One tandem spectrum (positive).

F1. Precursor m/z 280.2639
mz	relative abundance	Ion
58.0649	492	C3H8N+
67.0540	247	C5H7+
69.0697	420	C5H9+
70.0648	278	C4H8N+
81.0696	287	C6H9+
95.0853	378	C7H11+
109.1010	967	C8H13+
126.1276	999	C8H16N+
133.1010	219	C10H13+
147.1168	304	C11H15+
Result: Best ion formula, uncertain: C18H34NO+. Estimated probability 0.70. Retention 688 s.

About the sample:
Source: Piper
Acquired on: Orbitrap ID-X
Preparation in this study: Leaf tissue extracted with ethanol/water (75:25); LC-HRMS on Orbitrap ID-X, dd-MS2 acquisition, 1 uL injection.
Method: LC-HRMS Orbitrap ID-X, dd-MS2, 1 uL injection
Material: leaf
Extract: ethanol/water 75:25
Project: Piper Plants LC-HRMS Screening
Tags: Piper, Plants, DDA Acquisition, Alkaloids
